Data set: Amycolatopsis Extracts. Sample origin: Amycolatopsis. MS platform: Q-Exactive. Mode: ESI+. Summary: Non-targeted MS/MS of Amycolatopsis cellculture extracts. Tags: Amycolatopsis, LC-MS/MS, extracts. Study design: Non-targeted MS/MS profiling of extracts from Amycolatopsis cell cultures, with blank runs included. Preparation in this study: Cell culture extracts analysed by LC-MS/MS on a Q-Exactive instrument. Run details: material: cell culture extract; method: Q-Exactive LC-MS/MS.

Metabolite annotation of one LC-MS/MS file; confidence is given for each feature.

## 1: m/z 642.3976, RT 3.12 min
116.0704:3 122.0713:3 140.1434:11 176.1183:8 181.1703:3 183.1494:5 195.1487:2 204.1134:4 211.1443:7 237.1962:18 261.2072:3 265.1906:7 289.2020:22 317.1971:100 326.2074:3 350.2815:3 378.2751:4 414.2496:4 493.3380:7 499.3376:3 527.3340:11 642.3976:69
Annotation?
No annotation.

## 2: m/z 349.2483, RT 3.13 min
86.0966:2[C5H12N+] 88.0394:1 98.0600:1 116.0707:4[C5H10NO2+] 118.0864:1 121.1013:2 136.0765:1 136.1122:41[C9H14N+] 140.1433:3[C9H18N+] 176.1434:1 178.1591:28[C12H20N+ loss of C8H13NO3] 186.1490:10[C10H20NO2+ loss of C10H13NO] 206.1905:1 220.2062:2[C15H26N+ loss of C5H7NO3] 229.1546:1 232.2061:16[C16H26N+ loss of C4H7NO3] 303.2434:4[C19H31N2O+ loss of CH2O2] 349.2490:100[C20H33N2O3+ (precursor)]
Identity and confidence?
C20H33N2O3+; most likely C20H32N2O3 as [M+H]+. No structure assigned.

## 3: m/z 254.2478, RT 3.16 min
84.0809:2[C5H10N+ loss of C11H22O] 86.0965:2[C5H12N+ loss of C11H20O] 97.1012:1 109.1012:1[C8H13+ loss of C8H19NO] 112.1119:1[C7H14N+ loss of C9H18O] 123.1169:1[C9H15+ loss of C7H17NO] 126.1277:12[C8H16N+ loss of C8H16O] 127.1356:1 128.1434:4[C8H18N+ loss of C8H14O] 156.1383:1[C9H18NO+ loss of C7H14] 165.1637:1[C12H21+ loss of C4H11NO] 180.1747:2[C12H22N+ loss of C4H10O] 182.1904:15[C12H24N+ loss of C4H8O] 198.1852:1[C12H24NO+ loss of C4H8] 207.2109:3[C15H27+ loss of CH5NO] 212.2010:1[C13H26NO+ loss of C3H6] 236.2373:3[C16H30N+ loss of H2O] 254.2477:100[C16H32NO+ (precursor)]
Identity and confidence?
Ion formula C16H32NO+; adduct and structure open.

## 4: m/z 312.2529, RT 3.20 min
79.0553:2 81.0701:8[C6H9+] 83.0856:3 85.0649:2 86.0966:32[C5H12N+] 93.0700:5[C7H9+] 95.0856:5[C7H11+] 97.0650:2 97.1013:3 105.0701:3 107.0856:9[C8H11+] 109.1013:14[C8H13+] 121.1012:8[C9H13+ loss of C9H21NO3] 123.1168:6[C9H15+ loss of C9H19NO3] 125.0962:2 132.1020:14[C6H14NO2+ loss of C12H20O] 135.1166:3 139.1118:3 140.1434:28[C9H18N+ loss of C9H16O3] 158.1543:2 163.1482:8[C12H19+ loss of C6H15NO3] 179.1669:4 181.1584:3 186.1490:100[C10H20NO2+ loss of C8H14O] 240.1954:2 294.2422:8[C18H32NO2+ loss of H2O] 312.2503:15[C18H34NO3+ (precursor)]
Best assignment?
C18H34NO3+; most likely C18H33NO3 as [M+H]+. No structure assigned.

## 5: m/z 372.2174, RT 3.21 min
84.0809:1[C5H10N+] 86.0966:1[C5H12N+] 130.0653:1 140.1434:11[C9H18N+] 144.0808:1 164.1185:1 186.1279:2[C13H16N+ loss of C9H14O4] 188.0707:2[C11H10NO2+ loss of C11H20O2] 196.1126:1 213.1393:1 242.1176:2[C15H16NO2+ loss of C7H14O2] 243.1253:4[C15H17NO2+•] 256.1332:1[C16H18NO2+ loss of C6H12O2] 258.1487:24[C16H20NO2+ loss of C6H10O2] 259.1440:2 270.1492:1 300.1961:1 326.2153:1 328.2257:1 355.2010:1 357.1936:2 372.2175:100[C22H30NO4+ (precursor)]
Identity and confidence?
Ion formula C22H30NO4+; adduct and structure open.

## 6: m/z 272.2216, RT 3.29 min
86.0965:3 88.0394:100[C3H6NO2+ loss of C12H24O] 98.0964:9[C6H12N+ loss of C9H18O3] 116.1070:11[C6H14NO+ loss of C9H16O2] 144.1020:69[C7H14NO2+ loss of C8H16O] 272.2220:10[C15H30NO3+ (precursor)]
What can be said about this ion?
C15H30NO3+; most likely C15H29NO3 as [M+H]+. No structure assigned.

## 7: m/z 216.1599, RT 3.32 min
85.0649:18[C5H9O+ loss of C6H13NO2] 86.0965:100[C5H12N+ loss of C6H10O3] 100.0756:2 132.1019:82[C6H14NO2+ loss of C5H8O] 170.1539:6[C10H20NO+ loss of CH2O2]
What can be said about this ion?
C11H22NO3+; most likely C11H21NO3 as [M+H]+. No structure assigned.
Structure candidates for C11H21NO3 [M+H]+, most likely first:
  0.05 4-methyl-2-(3-methylbutanoylamino)pentanoic acid, CC(C)CC(=O)NC(CC(C)C)C(=O)O (in silico)
  0.05 4-methyl-2-(2-methylbutanoylamino)pentanoic acid, CCC(C)C(=O)NC(CC(C)C)C(=O)O
  0.90 none of these

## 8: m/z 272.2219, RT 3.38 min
88.0394:100[C3H6NO2+ loss of C12H24O] 98.0965:13[C6H12N+ loss of C9H18O3] 105.0702:2 116.1070:14[C6H14NO+ loss of C9H16O2] 144.1020:75[C7H14NO2+ loss of C8H16O] 272.2230:10[C15H30NO3+ (precursor)]
Identity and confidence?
C15H30NO3+; most likely C15H29NO3 as [M+H]+. No structure assigned.

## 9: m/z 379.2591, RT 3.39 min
146.0601:10[C9H8NO+] 178.1590:10[C12H20N+] 188.0706:16[C11H10NO2+ loss of C10H25NO2] 192.1383:22[C12H18NO+ loss of C9H17NO3] 218.1542:86[C14H20NO+ loss of C7H15NO3] 236.2009:6[C15H26NO+ loss of C6H9NO3] 289.2270:3 333.2540:2 335.2325:9[C19H31N2O3+ loss of C2H4O] 379.2590:100[C21H35N2O4+ (precursor)]
What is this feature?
Best ion formula, uncertain: C21H35N2O4+.

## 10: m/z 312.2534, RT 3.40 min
81.0701:6[C6H9+] 86.0966:4 93.0700:8[C7H9+] 95.0857:7[C7H11+] 97.0648:4[C6H9O+] 107.0856:6[C8H11+] 118.0864:8[C5H12NO2+ loss of C13H22O] 121.1013:20[C9H13+ loss of C9H21NO3] 123.1169:22[C9H15+ loss of C9H19NO3] 135.1167:3 136.1123:3 137.1202:8 139.1118:100[C9H15O+ loss of C9H19NO2] 150.1280:5[C10H16N+ loss of C8H18O3] 163.1483:21[C12H19+ loss of C6H15NO3] 164.1434:3 179.1668:16 184.1124:4 186.1485:5[C10H20NO2+ loss of C8H14O] 192.1748:4 194.1906:9[C13H24N+ loss of C5H10O3] 195.1745:5[C13H23O+ loss of C5H11NO2] 238.1802:16[C14H24NO2+ loss of C4H10O] 240.1958:21[C14H26NO2+ loss of C4H8O] 266.2473:3 280.2267:23[C17H30NO2+ loss of CH4O] 294.2422:23[C18H32NO2+ loss of H2O] 312.2548:15[C18H34NO3+ (precursor)]
Best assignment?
C18H34NO3+; most likely C18H33NO3 as [M+H]+. No structure assigned.

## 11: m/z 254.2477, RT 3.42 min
81.0700:3 95.0855:4[C7H11+ loss of C9H21NO] 107.0855:2 109.1012:6[C8H13+ loss of C8H19NO] 121.1012:2 123.1168:7[C9H15+ loss of C7H17NO] 135.1168:3 138.1277:13[C9H16N+ loss of C7H16O] 149.1326:2 163.1481:2 165.1638:12[C12H21+ loss of C4H11NO] 177.1637:2 207.2109:5[C15H27+ loss of CH5NO] 219.2109:5[C16H27+ loss of H2O + NH3] 236.2373:71[C16H30N+ loss of H2O] 254.2477:100[C16H32NO+ (precursor)]
What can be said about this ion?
Ion formula C16H32NO+; adduct and structure open.

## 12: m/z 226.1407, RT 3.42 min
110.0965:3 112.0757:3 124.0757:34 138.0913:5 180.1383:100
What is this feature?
No annotation.

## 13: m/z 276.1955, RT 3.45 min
111.1168:11[C8H15+ loss of C9H11NO2] 120.0808:68[C8H10N+ loss of C9H16O2] 131.0492:2 149.0596:2 162.1277:13[C11H16N+ loss of C6H10O2] 166.0863:55[C9H12NO2+ loss of C8H14] 276.1955:100[C17H26NO2+ (precursor)]
Which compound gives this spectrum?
C17H26NO2+; most likely C17H25NO2 as [M+H]+. No structure assigned.
Structure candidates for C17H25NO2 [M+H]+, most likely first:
  0.15 2-(cyclooctylamino)-3-phenylpropanoic acid, O=C(O)C(Cc1ccccc1)NC1CCCCCCC1
  0.06 CC1CC(C)(C)CC1NC(Cc1ccccc1)C(=O)O
  0.04 2-(6-methylhept-5-en-2-ylamino)-3-phenylpropanoic acid, CC(C)=CCCC(C)NC(Cc1ccccc1)C(=O)O
  0.75 none of these

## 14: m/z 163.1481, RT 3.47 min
79.0544:14[C6H7+ loss of C6H12] 81.0701:3 83.0857:2 91.0543:7[C7H7+ loss of C5H12] 93.0699:54[C7H9+ loss of C5H10] 95.0856:4 105.0699:7[C8H9+ loss of C4H10] 107.0856:65[C8H11+ loss of C4H8] 116.9664:2 119.0856:2 121.1012:100[C9H13+ loss of C3H6] 135.1168:8[C10H15+ loss of C2H4] 139.9822:7 163.1482:89[C12H19+ (precursor)]
Annotation?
Ion formula C12H19+; adduct and structure open.

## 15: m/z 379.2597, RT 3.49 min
86.0965:2[C5H12N+] 88.0394:1 121.1012:1 135.1166:1 136.1121:1 140.1071:1 163.1481:1 177.1639:3[C13H21+] 178.1591:23[C12H20N+] 194.1542:1 194.1899:1 218.1542:23[C14H20NO+ loss of C7H15NO3] 231.2109:1 236.2013:1[C15H26NO+ loss of C6H9NO3] 240.1965:1 248.1649:1 248.2001:1 248.2374:3[C17H30N+ loss of C4H5NO4] 266.1379:1 303.2424:1 333.2538:6[C20H33N2O2+ loss of CH2O2] 333.2899:1 349.2481:2[C20H33N2O3+ loss of CH2O] 361.2528:1 379.2593:100[C21H35N2O4+ (precursor)]
What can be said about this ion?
C21H35N2O4+; most likely C21H34N2O4 as [M+H]+. No structure assigned.

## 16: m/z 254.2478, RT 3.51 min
81.0701:2[C6H9+ loss of C10H23NO] 82.0652:2 86.0967:2 95.0855:3[C7H11+ loss of C9H21NO] 101.0946:2 105.0699:10[C8H9+ loss of C8H23NO] 107.0854:2 109.1013:5[C8H13+ loss of C8H19NO] 121.1012:3[C9H13+ loss of C7H19NO] 123.1167:5[C9H15+ loss of C7H17NO] 126.1278:2 128.1437:2 135.1170:2 138.1279:10[C9H16N+ loss of C7H16O] 148.1119:6 152.0707:2 152.1434:2 163.1478:2 165.1640:9[C12H21+ loss of C4H11NO] 182.1900:3[C12H24N+ loss of C4H8O] 198.1490:2 207.2110:5[C15H27+ loss of CH5NO] 208.1328:3 208.1691:2 219.2100:3[C16H27+ loss of H2O + NH3] 222.1855:5 236.2374:53[C16H30N+ loss of H2O] 254.2477:100[C16H32NO+ (precursor)]
What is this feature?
Ion formula C16H32NO+; adduct and structure open.

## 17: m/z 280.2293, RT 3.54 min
79.0544:9[C6H7+] 81.0701:3 86.0965:3 91.0542:2 93.0700:26[C7H9+ loss of C10H21NO2] 95.0854:3 107.0856:44[C8H11+ loss of C9H19NO2] 109.1011:2 118.0863:17[C5H12NO2+ loss of C12H18] 121.1012:38[C9H13+ loss of C8H17NO2] 135.1168:29[C10H15+ loss of C7H15NO2] 136.1121:7[C9H14N+ loss of C8H16O2] 137.1202:3 149.1325:7[C11H17+ loss of C6H13NO2] 150.1278:12[C10H16N+ loss of C7H14O2] 163.1482:100[C12H19+ loss of C5H11NO2] 164.1433:9[C11H18N+ loss of C6H12O2] 165.1511:2 165.1639:2 178.1590:3 179.1669:30 192.1750:3 234.2218:11[C16H28N+ loss of CH2O2] 262.1801:4 280.2269:88[C17H30NO2+ (precursor)]
Best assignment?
Ion formula C17H30NO2+; adduct and structure open. Class: Carboxylic acids and derivatives.

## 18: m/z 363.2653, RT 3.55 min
84.0808:2 86.0966:2[C5H12N+] 102.0914:1 112.1120:1 130.0863:2[C6H12NO2+] 150.1278:1 158.1177:2 178.1590:44[C12H20N+ loss of C9H15NO3] 186.1488:1 220.1698:1 232.1698:2[C15H22NO+ loss of C6H13NO2] 234.1852:13[C15H24NO+ loss of C6H11NO2] 246.1851:27[C16H24NO+ loss of C5H11NO2] 317.2586:8[C20H33N2O+ loss of CH2O2] 363.2643:100[C21H35N2O3+ (precursor)]
What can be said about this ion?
C21H35N2O3+; most likely C21H34N2O3 as [M+H]+. No structure assigned.

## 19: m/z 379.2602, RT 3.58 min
86.0965:1 116.1068:1 144.1019:2[C7H14NO2+] 178.1590:8[C12H20N+] 186.1491:1 192.1381:1 194.1541:2[C12H20NO+ loss of C9H15NO3] 208.1696:1[C13H22NO+ loss of C8H13NO3] 218.1541:30[C14H20NO+ loss of C7H15NO3] 236.2010:1 266.1747:1 303.2419:1 333.2534:11[C20H33N2O2+ loss of CH2O2] 349.2487:2[C20H33N2O3+ loss of CH2O] 361.2560:1 379.2597:100[C21H35N2O4+ (precursor)]
Identity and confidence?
C21H35N2O4+; most likely C21H34N2O4 as [M+H]+. No structure assigned.

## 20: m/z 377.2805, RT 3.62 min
98.0602:2 116.0706:5[C5H10NO2+] 140.1071:2 140.1434:6[C9H18N+] 144.0808:7[C10H10N+] 163.0991:2 178.1591:79[C12H20N+ loss of C10H17NO3] 186.1490:3 192.1382:17[C12H18NO+ loss of C10H19NO2] 205.1699:5[C13H21N2+ loss of C9H16O3] 217.0972:4 234.1856:3[C15H24NO+ loss of C7H13NO2] 236.2009:6[C15H26NO+ loss of C7H11NO2] 246.1851:3[C16H24NO+ loss of C6H13NO2] 291.2064:13[C17H27N2O2+ loss of C5H10O] 320.2453:6 331.2746:3 349.2128:2 377.2813:100[C22H37N2O3+ (precursor)]
What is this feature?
C22H37N2O3+; most likely C22H36N2O3 as [M+H]+. No structure assigned.
